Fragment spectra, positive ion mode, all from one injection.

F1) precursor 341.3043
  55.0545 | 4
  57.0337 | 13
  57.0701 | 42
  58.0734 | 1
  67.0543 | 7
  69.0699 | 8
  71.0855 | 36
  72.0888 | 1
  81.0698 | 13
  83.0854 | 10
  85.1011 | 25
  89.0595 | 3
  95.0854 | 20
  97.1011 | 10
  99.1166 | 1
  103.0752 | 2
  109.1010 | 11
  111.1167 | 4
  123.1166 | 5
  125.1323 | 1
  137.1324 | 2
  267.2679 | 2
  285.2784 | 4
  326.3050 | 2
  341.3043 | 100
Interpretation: Ion formula C21H41O3+; adduct and structure open. Likely class: Glycerolipids. Confidence 1.00. RT 8.6 min.
Assigned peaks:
55.0545 C4H7+
57.0337 C3H5O+
57.0701 C4H9+
67.0543 C5H7+
69.0699 C5H9+
71.0855 C5H11+
81.0698 C6H9+
83.0854 C6H11+
85.1011 C6H13+
95.0854 C7H11+
97.1011 C7H13+
103.0752 C5H11O2+
109.1010 C8H13+
111.1167 C8H15+
123.1166 C9H15+
137.1324 C10H17+
267.2679 C18H35O+ loss of C3H6O2
285.2784 C18H37O2+ loss of C3H4O
341.3043 precursor

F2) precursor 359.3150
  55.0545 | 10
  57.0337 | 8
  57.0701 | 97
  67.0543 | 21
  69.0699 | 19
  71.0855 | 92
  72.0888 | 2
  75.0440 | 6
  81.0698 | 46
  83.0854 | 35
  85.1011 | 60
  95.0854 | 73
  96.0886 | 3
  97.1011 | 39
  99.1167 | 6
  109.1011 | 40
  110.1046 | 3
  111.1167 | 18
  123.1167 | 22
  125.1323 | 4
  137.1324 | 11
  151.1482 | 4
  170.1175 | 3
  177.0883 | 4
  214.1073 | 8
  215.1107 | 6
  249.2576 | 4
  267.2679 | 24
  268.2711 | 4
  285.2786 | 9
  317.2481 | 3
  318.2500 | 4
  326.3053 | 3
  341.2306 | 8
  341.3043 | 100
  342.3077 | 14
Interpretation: C21H43O4+; most likely C21H42O4 as [M+H]+. No structure assigned. Likely class: Glycerolipids. Confidence 0.99. RT 8.6 min.
Assigned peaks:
55.0545 C4H7+
57.0337 C3H5O+
57.0701 C4H9+
67.0543 C5H7+
69.0699 C5H9+
71.0855 C5H11+
75.0440 C3H7O2+
81.0698 C6H9+
83.0854 C6H11+
85.1011 C6H13+
95.0854 C7H11+
97.1011 C7H13+
99.1167 C7H15+
109.1011 C8H13+
111.1167 C8H15+
123.1167 C9H15+
137.1324 C10H17+
151.1482 C11H19+
249.2576 C18H33+ loss of C3H10O4
267.2679 C18H35O+ loss of C3H8O3
285.2786 C18H37O2+ loss of C3H6O2
341.3043 C21H41O3+ loss of H2O

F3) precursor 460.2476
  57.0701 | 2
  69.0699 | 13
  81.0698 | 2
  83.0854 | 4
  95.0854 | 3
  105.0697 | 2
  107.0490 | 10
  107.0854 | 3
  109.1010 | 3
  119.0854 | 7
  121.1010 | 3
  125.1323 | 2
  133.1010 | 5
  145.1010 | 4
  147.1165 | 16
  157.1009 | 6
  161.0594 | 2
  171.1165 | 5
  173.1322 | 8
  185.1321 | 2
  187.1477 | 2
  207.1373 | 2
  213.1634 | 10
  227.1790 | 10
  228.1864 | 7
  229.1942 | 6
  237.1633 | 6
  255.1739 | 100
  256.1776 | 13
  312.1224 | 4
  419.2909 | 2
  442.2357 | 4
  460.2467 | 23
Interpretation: Ion formula C29H34NO4+; adduct and structure open. Confidence 0.98. RT 8.6 min.
Assigned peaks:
69.0699 C5H9+
83.0854 C6H11+
107.0490 C7H7O+
119.0854 C9H11+
133.1010 C10H13+
147.1165 C11H15+
157.1009 C12H13+
171.1165 C13H15+
173.1322 C13H17+
213.1634 C16H21+
227.1790 C17H23+
229.1942 C17H25+
237.1633 C18H21+
255.1739 C18H23O+
460.2467 precursor

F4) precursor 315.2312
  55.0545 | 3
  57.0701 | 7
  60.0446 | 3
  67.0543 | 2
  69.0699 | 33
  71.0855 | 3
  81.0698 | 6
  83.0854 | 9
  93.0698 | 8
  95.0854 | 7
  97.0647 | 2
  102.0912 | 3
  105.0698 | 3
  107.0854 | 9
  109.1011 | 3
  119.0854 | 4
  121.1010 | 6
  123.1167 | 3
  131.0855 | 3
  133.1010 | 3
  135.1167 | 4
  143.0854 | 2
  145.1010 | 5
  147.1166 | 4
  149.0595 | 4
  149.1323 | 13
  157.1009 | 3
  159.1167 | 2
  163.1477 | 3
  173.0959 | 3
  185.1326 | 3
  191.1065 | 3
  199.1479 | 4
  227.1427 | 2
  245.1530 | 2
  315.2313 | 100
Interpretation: Ion formula C21H31O2+; adduct and structure open. Confidence 1.00. RT 8.7 min.
Assigned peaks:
55.0545 C4H7+
57.0701 C4H9+
67.0543 C5H7+
69.0699 C5H9+
71.0855 C5H11+
81.0698 C6H9+
83.0854 C6H11+
93.0698 C7H9+
95.0854 C7H11+
97.0647 C6H9O+
105.0698 C8H9+
107.0854 C8H11+
109.1011 C8H13+
119.0854 C9H11+ loss of C12H20O2
123.1167 C9H15+ loss of C12H16O2
131.0855 C10H11+ loss of C11H20O2
133.1010 C10H13+ loss of C11H18O2
135.1167 C10H15+ loss of C11H16O2
143.0854 C11H11+ loss of C10H20O2
145.1010 C11H13+ loss of C10H18O2
147.1166 C11H15+ loss of C10H16O2
149.0595 C9H9O2+ loss of C12H22
149.1323 C11H17+ loss of C10H14O2
157.1009 C12H13+ loss of C9H18O2
159.1167 C12H15+ loss of C9H16O2
163.1477 C12H19+ loss of C9H12O2
173.0959 C12H13O+ loss of C9H18O
185.1326 C14H17+ loss of C7H14O2
191.1065 C12H15O2+ loss of C9H16
199.1479 C15H19+ loss of C6H12O2
227.1427 C16H19O+ loss of C5H12O
245.1530 C16H21O2+ loss of C5H10
315.2313 precursor

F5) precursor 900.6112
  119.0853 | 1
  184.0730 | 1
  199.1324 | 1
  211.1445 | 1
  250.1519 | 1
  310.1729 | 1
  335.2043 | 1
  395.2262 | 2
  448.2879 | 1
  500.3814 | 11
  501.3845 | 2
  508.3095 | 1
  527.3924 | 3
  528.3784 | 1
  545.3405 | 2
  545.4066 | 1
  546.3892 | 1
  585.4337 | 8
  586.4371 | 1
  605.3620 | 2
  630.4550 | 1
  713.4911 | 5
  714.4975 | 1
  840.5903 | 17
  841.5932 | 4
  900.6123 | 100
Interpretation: Not annotated. RT 8.7 min.

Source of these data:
Organism: Alternaria
Mass spectrometer: Q Exactive
Extract: ethyl acetate
Material: fungal culture extract
Method: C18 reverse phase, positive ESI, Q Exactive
Time: 3 weeks
Data set: Chemical and Genetic Fungal Diversity
